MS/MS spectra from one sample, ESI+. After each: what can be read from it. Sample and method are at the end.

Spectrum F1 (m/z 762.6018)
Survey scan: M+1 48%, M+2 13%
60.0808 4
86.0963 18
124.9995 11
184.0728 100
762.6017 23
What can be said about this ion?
phosphatidylcholine; PC 34:0; C42H84NO8P; [M+H]+. It comes off at 539 s. CE 32.
Fragment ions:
- 60.0808 C3H10N+
- 86.0963 C5H12N+
- 124.9995 C2H6O4P+
- 184.0728 C5H15NO4P+
- 762.6017 C42H85NO8P+ precursor

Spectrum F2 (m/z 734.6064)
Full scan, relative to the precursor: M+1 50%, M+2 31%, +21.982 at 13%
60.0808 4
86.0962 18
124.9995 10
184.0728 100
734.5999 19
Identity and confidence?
ether phosphatidylcholine; PC O-33:0; C41H84NO7P; [M+H]+. It comes off at 540 s. CE 32.
Fragment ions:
- 60.0808 C3H10N+
- 86.0962 C5H12N+
- 124.9995 C2H6O4P+
- 184.0728 C5H15NO4P+
- 734.5999 C41H85NO7P+ precursor

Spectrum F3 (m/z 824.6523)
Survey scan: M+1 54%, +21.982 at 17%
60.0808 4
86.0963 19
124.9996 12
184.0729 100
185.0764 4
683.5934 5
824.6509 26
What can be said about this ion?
ether phosphatidylcholine; PC O-40:4; C48H90NO7P; [M+H]+. It comes off at 540 s. CE 32.
Fragment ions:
- 60.0808 C3H10N+
- 86.0963 C5H12N+
- 124.9996 C2H6O4P+
- 184.0729 C5H15NO4P+
- 683.5934 C45H79O4+
- 824.6509 C48H91NO7P+ precursor

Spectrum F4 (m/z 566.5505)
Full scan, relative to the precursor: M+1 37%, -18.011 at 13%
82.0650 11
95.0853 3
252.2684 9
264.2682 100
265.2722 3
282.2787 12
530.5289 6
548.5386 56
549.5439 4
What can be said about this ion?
Fragments are those of a ceramide. Mass fits Cer 18:1;O2/18:0, C36H71NO3, as [M+H]+. It comes off at 541 s. CE 32.
Fragment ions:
- 82.0650 C5H8N+
- 252.2684 C17H34N+
- 264.2682 C18H34N+
- 282.2787 C18H36NO+
- 530.5289 C36H68NO+ (2 H2O lost)
- 548.5386 C36H70NO2+ (H2O lost)

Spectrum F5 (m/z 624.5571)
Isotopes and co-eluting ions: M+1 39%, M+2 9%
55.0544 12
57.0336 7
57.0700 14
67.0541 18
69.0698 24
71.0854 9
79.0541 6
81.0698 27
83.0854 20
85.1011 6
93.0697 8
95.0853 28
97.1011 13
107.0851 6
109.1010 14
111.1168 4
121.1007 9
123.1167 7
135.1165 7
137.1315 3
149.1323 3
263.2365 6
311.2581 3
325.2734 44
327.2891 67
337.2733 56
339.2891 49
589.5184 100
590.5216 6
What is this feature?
[M+NH4]+ of DG 35:2, C38H70O5 (rule-based lipid annotation). Only the total of carbons and double bonds is known. It comes off at 541 s. CE 32.
Fragment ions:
- 55.0544 C4H7+
- 57.0336 C3H5O+
- 57.0700 C4H9+
- 67.0541 C5H7+
- 69.0698 C5H9+
- 71.0854 C5H11+
- 79.0541 C6H7+
- 81.0698 C6H9+
- 83.0854 C6H11+
- 85.1011 C6H13+
- 93.0697 C7H9+
- 95.0853 C7H11+
- 97.1011 C7H13+
- 107.0851 C8H11+
- 109.1010 C8H13+
- 135.1165 C10H15+
- 263.2365 C18H31O+
- 325.2734 C20H37O3+
- 327.2891 C20H39O3+
- 337.2733 C21H37O3+
- 339.2891 C21H39O3+
- 589.5184 C38H69O4+ (H2O + NH3 lost)

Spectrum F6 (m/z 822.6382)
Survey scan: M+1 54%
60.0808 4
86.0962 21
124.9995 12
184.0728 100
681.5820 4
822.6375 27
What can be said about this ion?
ether phosphatidylcholine; PC O-40:5; C48H88NO7P; [M+H]+. Only the total of carbons and double bonds is known. It comes off at 541 s. CE 32.
Fragment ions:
- 60.0808 C3H10N+
- 86.0962 C5H12N+
- 124.9995 C2H6O4P+
- 184.0728 C5H15NO4P+
- 822.6375 C48H89NO7P+ precursor

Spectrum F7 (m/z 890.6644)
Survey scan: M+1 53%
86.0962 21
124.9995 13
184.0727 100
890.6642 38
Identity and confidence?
Lipid: PC 44:6 (C52H92NO8P, [M+H]+). It comes off at 542 s. CE 32.
Fragment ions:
- 86.0962 C5H12N+
- 124.9995 C2H6O4P+
- 184.0727 C5H15NO4P+
- 890.6642 C52H93NO8P+ precursor

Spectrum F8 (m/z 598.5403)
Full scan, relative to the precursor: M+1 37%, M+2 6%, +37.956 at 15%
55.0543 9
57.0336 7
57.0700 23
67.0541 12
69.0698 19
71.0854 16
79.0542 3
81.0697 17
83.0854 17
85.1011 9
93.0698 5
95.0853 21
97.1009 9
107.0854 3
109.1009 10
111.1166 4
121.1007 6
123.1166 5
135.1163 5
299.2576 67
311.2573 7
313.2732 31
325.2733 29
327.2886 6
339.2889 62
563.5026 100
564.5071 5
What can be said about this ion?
Level 3: DG 33:1 | C36H68O5 | [M+NH4]+. Sum composition; the individual chains are not resolved. It comes off at 542 s. CE 32.
Fragment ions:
- 55.0543 C4H7+
- 57.0336 C3H5O+
- 57.0700 C4H9+
- 67.0541 C5H7+
- 69.0698 C5H9+
- 71.0854 C5H11+
- 81.0697 C6H9+
- 83.0854 C6H11+
- 85.1011 C6H13+
- 93.0698 C7H9+
- 95.0853 C7H11+
- 97.1009 C7H13+
- 109.1009 C8H13+
- 135.1163 C10H15+
- 299.2576 C18H35O3+
- 311.2573 C19H35O3+
- 313.2732 C19H37O3+
- 325.2733 C20H37O3+
- 327.2886 C20H39O3+
- 339.2889 C21H39O3+
- 563.5026 C36H67O4+ (H2O + NH3 lost)

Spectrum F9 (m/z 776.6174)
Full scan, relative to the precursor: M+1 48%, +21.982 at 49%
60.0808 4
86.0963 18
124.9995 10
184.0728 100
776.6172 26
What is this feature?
Level 3: PC 35:0 | C43H86NO8P | [M+H]+. Sum composition; the individual chains are not resolved. It comes off at 542 s. CE 32.
Fragment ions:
- 60.0808 C3H10N+
- 86.0963 C5H12N+
- 124.9995 C2H6O4P+
- 184.0728 C5H15NO4P+
- 776.6172 C43H87NO8P+ precursor

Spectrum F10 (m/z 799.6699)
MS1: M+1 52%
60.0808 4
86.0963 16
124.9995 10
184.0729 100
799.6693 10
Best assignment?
Level 3: SM 41:2;O2 | C46H91N2O6P | [M+H]+. It comes off at 542 s. CE 32.
Fragment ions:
- 86.0963 C5H12N+
- 124.9995 C2H6O4P+
- 184.0729 C5H15NO4P+
- 799.6693 C46H92N2O6P+ precursor

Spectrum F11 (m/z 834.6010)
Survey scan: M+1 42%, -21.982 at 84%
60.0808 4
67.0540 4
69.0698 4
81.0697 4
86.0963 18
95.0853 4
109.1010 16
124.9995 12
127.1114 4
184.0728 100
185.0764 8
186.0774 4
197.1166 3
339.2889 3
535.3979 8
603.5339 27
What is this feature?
phosphatidylcholine; PC 40:6; C48H84NO8P; [M+H]+. It comes off at 543 s. CE 32.
Fragment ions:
- 60.0808 C3H10N+
- 69.0698 C5H9+
- 86.0963 C5H12N+
- 109.1010 C8H13+
- 124.9995 C2H6O4P+
- 184.0728 C5H15NO4P+
- 603.5339 C39H71O4+

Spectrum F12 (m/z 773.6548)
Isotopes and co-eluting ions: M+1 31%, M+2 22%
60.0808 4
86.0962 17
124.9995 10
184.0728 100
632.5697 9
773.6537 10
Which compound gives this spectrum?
SM 39:1;O2, C44H89N2O6P, [M+H]+; sphingomyelin by its class-specific fragments. Sum composition; the individual chains are not resolved. It comes off at 544 s. CE 32.
Fragment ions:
- 86.0962 C5H12N+
- 124.9995 C2H6O4P+
- 184.0728 C5H15NO4P+
- 773.6537 C44H90N2O6P+ precursor

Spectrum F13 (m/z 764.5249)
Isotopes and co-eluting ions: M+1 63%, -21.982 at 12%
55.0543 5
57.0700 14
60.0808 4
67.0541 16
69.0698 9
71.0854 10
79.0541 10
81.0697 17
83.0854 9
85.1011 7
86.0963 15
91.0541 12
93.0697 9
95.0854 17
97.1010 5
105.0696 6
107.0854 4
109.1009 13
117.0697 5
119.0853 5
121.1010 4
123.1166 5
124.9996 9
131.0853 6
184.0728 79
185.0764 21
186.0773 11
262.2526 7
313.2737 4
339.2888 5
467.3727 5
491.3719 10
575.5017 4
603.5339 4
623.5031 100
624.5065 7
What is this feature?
Composition C43H75NO8P+; not identified further. Class: Glycerophospholipids. Estimated probability 0.99. It comes off at 544 s. CE 32.
Fragment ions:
- 55.0543 C4H7+
- 57.0700 C4H9+
- 67.0541 C5H7+
- 69.0698 C5H9+
- 71.0854 C5H11+
- 79.0541 C6H7+
- 81.0697 C6H9+
- 83.0854 C6H11+
- 85.1011 C6H13+
- 86.0963 C5H12N+
- 91.0541 C7H7+
- 93.0697 C7H9+
- 95.0854 C7H11+
- 97.1010 C7H13+
- 105.0696 C8H9+
- 109.1009 C8H13+
- 117.0697 C9H9+
- 119.0853 C9H11+
- 124.9996 C2H6O4P+
- 131.0853 C10H11+
- 184.0728 C5H15NO4P+
- 262.2526 C18H32N+
- 313.2737 C19H37O3+
- 339.2888 C21H39O3+
- 467.3727 C28H51O5+
- 491.3719 C30H51O5+
- 575.5017 C37H67O4+
- 623.5031 C41H67O4+

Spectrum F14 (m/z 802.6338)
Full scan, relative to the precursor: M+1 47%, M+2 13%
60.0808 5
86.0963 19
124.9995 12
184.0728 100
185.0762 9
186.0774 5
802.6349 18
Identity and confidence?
Fragments are those of a phosphatidylcholine. Mass fits PC 37:1, C45H88NO8P, as [M+H]+. Sum composition; the individual chains are not resolved. It comes off at 545 s. CE 32.
Fragment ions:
- 60.0808 C3H10N+
- 86.0963 C5H12N+
- 124.9995 C2H6O4P+
- 184.0728 C5H15NO4P+
- 802.6349 C45H89NO8P+ precursor

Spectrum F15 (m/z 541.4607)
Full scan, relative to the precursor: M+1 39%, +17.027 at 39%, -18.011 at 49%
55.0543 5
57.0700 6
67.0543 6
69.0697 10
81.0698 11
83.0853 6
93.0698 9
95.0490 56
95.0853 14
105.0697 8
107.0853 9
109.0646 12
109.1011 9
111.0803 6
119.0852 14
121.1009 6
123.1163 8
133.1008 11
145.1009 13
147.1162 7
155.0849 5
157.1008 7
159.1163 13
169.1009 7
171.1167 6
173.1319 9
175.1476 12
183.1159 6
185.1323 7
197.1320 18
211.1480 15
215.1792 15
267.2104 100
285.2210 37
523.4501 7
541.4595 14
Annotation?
Composition C36H61O3+; not identified further. Estimated probability 0.91. It comes off at 545 s. CE 32.
Possible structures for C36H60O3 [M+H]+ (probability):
- CCCCCCCCCCCCCCCC(=O)OCC=C(C)C=CC=C(C)C=CC12OC1(C)CCCC2(C)C 16%
- none of these 84%
Fragment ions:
- 55.0543 C4H7+
- 57.0700 C4H9+
- 67.0543 C5H7+
- 69.0697 C5H9+
- 81.0698 C6H9+
- 83.0853 C6H11+
- 93.0698 C7H9+
- 95.0490 C6H7O+
- 95.0853 C7H11+
- 105.0697 C8H9+
- 107.0853 C8H11+
- 109.0646 C7H9O+
- 109.1011 C8H13+
- 111.0803 C7H11O+
- 119.0852 C9H11+
- 133.1008 C10H13+
- 145.1009 C11H13+
- 147.1162 C11H15+
- 155.0849 C12H11+
- 157.1008 C12H13+
- 159.1163 C12H15+
- 169.1009 C13H13+
- 171.1167 C13H15+
- 173.1319 C13H17+
- 175.1476 C13H19+
- 183.1159 C14H15+
- 185.1323 C14H17+
- 197.1320 C15H17+
- 211.1480 C16H19+
- 215.1792 C16H23+
- 267.2104 C20H27+
- 285.2210 C20H29O+
- 523.4501 C36H59O2+ (H2O lost)
- 541.4595 C36H61O3+ precursor

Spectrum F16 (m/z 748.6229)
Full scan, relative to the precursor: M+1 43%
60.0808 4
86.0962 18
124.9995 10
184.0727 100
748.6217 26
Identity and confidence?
[M+H]+ of PC O-34:0, C42H86NO7P (rule-based lipid annotation). It comes off at 545 s. CE 32.
Fragment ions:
- 60.0808 C3H10N+
- 86.0962 C5H12N+
- 124.9995 C2H6O4P+
- 184.0727 C5H15NO4P+
- 748.6217 C42H87NO7P+ precursor

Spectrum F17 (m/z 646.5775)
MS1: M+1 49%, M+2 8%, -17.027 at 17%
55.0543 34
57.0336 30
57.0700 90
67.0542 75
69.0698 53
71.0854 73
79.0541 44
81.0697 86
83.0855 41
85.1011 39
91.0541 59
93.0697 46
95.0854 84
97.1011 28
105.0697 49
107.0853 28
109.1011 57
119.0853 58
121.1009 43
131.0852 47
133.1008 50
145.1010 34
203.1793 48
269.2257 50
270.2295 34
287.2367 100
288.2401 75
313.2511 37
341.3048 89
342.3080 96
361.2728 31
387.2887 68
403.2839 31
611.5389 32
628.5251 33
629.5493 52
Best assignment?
C41H76NO4+; most likely C41H72O4 as [M+NH4]+. No structure assigned. Class: Glycerolipids. Estimated probability 0.97. It comes off at 546 s. CE 32.
Fragment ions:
- 55.0543 C4H7+
- 57.0336 C3H5O+
- 57.0700 C4H9+
- 67.0542 C5H7+
- 69.0698 C5H9+
- 71.0854 C5H11+
- 79.0541 C6H7+
- 81.0697 C6H9+
- 83.0855 C6H11+
- 85.1011 C6H13+
- 91.0541 C7H7+
- 93.0697 C7H9+
- 95.0854 C7H11+
- 97.1011 C7H13+
- 105.0697 C8H9+
- 107.0853 C8H11+
- 109.1011 C8H13+
- 119.0853 C9H11+
- 131.0852 C10H11+
- 133.1008 C10H13+
- 145.1010 C11H13+
- 203.1793 C15H23+
- 269.2257 C20H29+
- 287.2367 C20H31O+
- 313.2511 C22H33O+
- 341.3048 C21H41O3+
- 361.2728 C23H37O3+
- 611.5389 C41H71O3+ (H2O + NH3 lost)
- 629.5493 C41H73O4+ (NH3 lost)

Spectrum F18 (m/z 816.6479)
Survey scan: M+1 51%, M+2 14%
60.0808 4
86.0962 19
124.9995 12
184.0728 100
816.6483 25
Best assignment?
PC 38:1, C46H90NO8P, [M+H]+; phosphatidylcholine by its class-specific fragments. It comes off at 546 s. CE 32.
Fragment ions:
- 60.0808 C3H10N+
- 86.0962 C5H12N+
- 124.9995 C2H6O4P+
- 184.0728 C5H15NO4P+
- 816.6483 C46H91NO8P+ precursor

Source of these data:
Species: Mus musculus
Instrument: Thermo Q Exactive HF hybrid Orbitrap
Material: liver
Medium: standard chow diet
Study: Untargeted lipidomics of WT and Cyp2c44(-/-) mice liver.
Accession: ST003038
